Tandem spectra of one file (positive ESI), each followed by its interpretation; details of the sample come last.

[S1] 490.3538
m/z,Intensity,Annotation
488.535,5,
455.316,35,C29H43O4+ loss of H2O + NH3
449.253,5,
357.281,6,
341.160,4,
261.149,5,C16H21O3+
243.137,8,C16H19O2+
215.144,4,C15H19O+
203.180,6,C15H23+
197.132,5,C15H17+
191.180,5,C14H23+
178.168,6,
177.164,100,C13H21+
163.148,5,C12H19+
149.132,18,C11H17+
135.117,10,C10H15+
133.101,5,C10H13+
121.101,17,C9H13+
119.085,4,C9H11+
109.101,7,C8H13+
95.086,15,C7H11+
81.070,9,C6H9+
Call: C29H48NO5+; most likely C29H44O5 as [M+NH4]+. No structure assigned. (p = 0.94). Observed at 342 s.

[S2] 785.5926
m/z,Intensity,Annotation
358.282,11,
357.279,100,C24H37O2+
339.269,14,C24H35O+
321.258,5,C24H33+
275.200,3,
247.169,4,C16H23O2+
243.211,5,C18H27+
229.195,4,C17H25+
221.154,5,C14H21O2+
215.180,7,C16H23+
195.138,5,C12H19O2+
189.164,4,
175.148,5,C13H19+
161.133,4,C12H17+
149.133,5,C11H17+
147.117,4,C11H15+
135.117,6,C10H15+
121.101,4,
109.101,3,
107.086,3,
95.086,4,C7H11+
81.070,5,C6H9+
Call: The ion is C48H81O8+. Likely class: Steroids and steroid derivatives. (p = 1.00). Observed at 344 s.
Structure candidates for C24H40O4 [2M+H]+, most likely first: Deoxycholic acid, CC(CCC(=O)O)C1CCC2C3CCC4CC(O)CCC4(C)C3CC(O)C12C 0.30; ChenoDeoxyCholic acid, CC(CCC(=O)O)C1CCC2C3C(O)CC4CC(O)CCC4(C)C3CCC12C 0.13; Hyodeoxycholic acid, CC(CCC(=O)O)C1CCC2C3CC(O)C4CC(O)CCC4(C)C3CCC12C 0.05; CC(CCC(=O)O)C1CCC2C3CCC4CC(O)CCC4(C)C3C(O)CC12C 0.04; 1beta,3alpha-Dihydroxy-5beta-cholan-24-oic Acid, CC(CCC(=O)O)C1CCC2C3CCC4CC(O)CC(O)C4(C)C3CCC12C 0.03; other 0.45

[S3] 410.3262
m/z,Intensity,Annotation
374.277,6,
358.283,13,
357.279,100,C24H37O2+ loss of 2 H2O + NH3
356.267,20,
339.268,14,C24H35O+ loss of H9NO3
338.256,9,
321.257,6,C24H33+ loss of H11NO4
247.170,5,
243.211,6,
221.154,6,C14H21O2+
215.180,10,C16H23+
195.138,6,C12H19O2+
175.148,6,C13H19+
161.132,6,C12H17+
149.133,6,C11H17+
147.117,6,C11H15+
135.117,8,C10H15+
121.101,6,C9H13+
109.101,5,C8H13+
107.086,5,C8H11+
95.086,5,C7H11+
81.070,8,C6H9+
Call: [M+NH4]+, C24H40O4, C1C2C(CCC3CC(O)CCC32C)C2CCC(C(C)CCC(=O)O)C2(C)C1O, Deoxycholic acid [level 2] Alternative with the same formula: ChenoDeoxyCholic acid (CC(CCC(=O)O)C1CCC2C3C(O)CC4CC(O)CCC4(C)C3CCC12C). Observed at 344 s.

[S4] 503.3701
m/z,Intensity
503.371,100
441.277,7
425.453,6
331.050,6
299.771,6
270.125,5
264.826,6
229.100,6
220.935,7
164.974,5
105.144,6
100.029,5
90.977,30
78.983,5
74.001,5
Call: Unknown. Observed at 353 s.

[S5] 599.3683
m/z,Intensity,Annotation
356.268,4,
355.264,35,C24H35O2+
193.069,4,
192.066,100,C10H10NO3+
174.055,48,C10H8NO2+
146.060,64,C9H8NO+
Call: C34H51N2O7+; most likely C34H47NO7 as [M+NH4]+. No structure assigned. (p = 0.98). Observed at 353 s.
Structure candidates for C34H47NO7 [M+NH4]+, most likely first: CC(CCC(=O)O)C1CCC2C3C(O)CC4CC(OC(=O)CC5C(=O)Nc6ccccc65)CCC4(C)C3CC(O)C12C (in silico) 0.15; other 0.85

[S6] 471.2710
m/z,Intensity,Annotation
435.249,2,
300.260,12,
299.258,100,C18H35O3+
155.010,11,C3H8O5P+
123.117,2,
109.101,6,C8H13+
98.984,6,H4O4P+
95.086,8,C7H11+
85.101,5,C6H13+
83.086,3,
81.070,5,C6H9+
71.086,8,C5H11+
69.070,6,C5H9+
67.055,3,
57.070,7,C4H9+
Call: Lipid LPG 15:0 (C21H43O9P, [M+H]+); chains and positions are not fixed. (p = 0.94). Observed at 357 s.

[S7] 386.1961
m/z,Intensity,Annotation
313.119,11,
250.940,4,
249.113,5,C14H17O4+
129.055,4,
121.065,19,C8H9O+
119.049,4,C8H7O+
113.061,2,
111.044,13,C6H7O2+
106.073,3,
105.070,100,C8H9+
93.070,3,
85.029,6,C4H5O2+
83.049,19,C5H7O+
69.034,4,C4H5O+
55.055,2,
Call: Ion formula probably C22H28NO5+. (p = 0.87). Observed at 361 s.

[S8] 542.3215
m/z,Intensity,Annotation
542.323,9,C26H50NNaO7P+ precursor
501.294,3,
483.249,32,C23H41NaO7P+ loss of C3H9N
146.982,12,C2H5NaO4P+
140.068,4,
122.902,2,
105.111,3,
104.107,100,C5H14NO+
86.097,15,C5H12N+
Call: C26H50NNaO7P+; most likely C26H50NO7P as [M+Na]+. No structure assigned. (p = 0.99). Observed at 362 s.

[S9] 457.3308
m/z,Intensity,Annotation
439.322,11,C29H43O3+ loss of H2O
421.309,10,C29H41O2+ loss of 2 H2O
411.326,46,C28H43O2+ loss of CH2O2
393.314,11,C28H41O+ loss of CH2O2 + H2O
233.153,23,C15H21O2+
217.159,11,C15H21O+
199.148,10,C15H19+
193.158,16,C13H21O+
189.164,27,C14H21+
187.148,23,C14H19+
185.133,20,C14H17+
177.164,19,C13H21+
175.148,18,C13H19+
173.133,12,C13H17+
161.134,17,C12H17+
149.096,100,C10H13O+
147.117,11,C11H15+
145.101,11,C11H13+
121.101,18,C9H13+
119.085,23,C9H11+
109.101,19,C8H13+
95.086,21,C7H11+
Call: C29H45O4+; most likely C29H44O4 as [M+H]+. No structure assigned. (p = 0.86). Observed at 363 s.
Structure candidates for C29H44O4 [M+H]+, most likely first: 30-Norhederagenin, C=C1CCC2(C(=O)O)CCC3(C)C(=CCC4C5(C)CCC(O)C(C)(CO)C5CCC43C)C2C1 0.10; CC(C)=CCCC1=C2C(CC3(C)C2CC(O)C2C4(C)CCC(O)C(C)C4CCC23C)OC1=O 0.04; other 0.86

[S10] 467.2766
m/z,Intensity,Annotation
229.047,11,C6H14O7P+
173.021,21,C3H10O6P+
155.010,100,C3H8O5P+
109.101,7,C8H13+
98.984,55,H4O4P+
97.101,3,
95.085,10,C7H11+
83.086,5,C6H11+
81.070,8,C6H9+
69.070,3,
67.055,5,C5H7+
57.034,3,
Call: The ion is C22H44O8P+. (p = 0.99). Observed at 367 s.

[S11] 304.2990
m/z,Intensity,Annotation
304.299,100,C21H38N+ precursor
213.241,2,
212.237,25,C14H30N+ loss of C7H8
92.058,1,
91.054,55,C7H7+
90.977,8,
58.066,17,C3H8N+
Call: Benzododecinium, CCCCCCCCCCCC[N+](C)(C)Cc1ccccc1 or a close isomer (C21H38N, [M]+). (p = 0.96). Observed at 370 s.
Structure candidates for C21H38N [M]+, most likely first: Benzododecinium, CCCCCCCCCCCC[N+](C)(C)Cc1ccccc1 0.96; other 0.04

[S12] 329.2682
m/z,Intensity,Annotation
279.231,59,C18H31O2+ loss of CH6O2
261.221,23,C18H29O+ loss of CH8O3
243.211,12,C18H27+ loss of CH10O4
173.133,12,C13H17+
173.117,13,C9H17O3+
161.133,20,C12H17+
147.117,19,C11H15+
135.117,22,C10H15+
133.101,13,C10H13+
123.117,32,C9H15+
121.101,30,C9H13+
119.086,13,C9H11+
109.101,67,C8H13+
107.085,20,C8H11+
97.101,15,C7H13+
95.086,83,C7H11+
93.070,16,C7H9+
90.977,23,
83.086,17,C6H11+
81.070,100,C6H9+
69.070,23,C5H9+
67.055,43,C5H7+
Call: C19H37O4+; most likely C19H36O4 as [M+H]+. No structure assigned. (p = 0.86). Observed at 371 s.
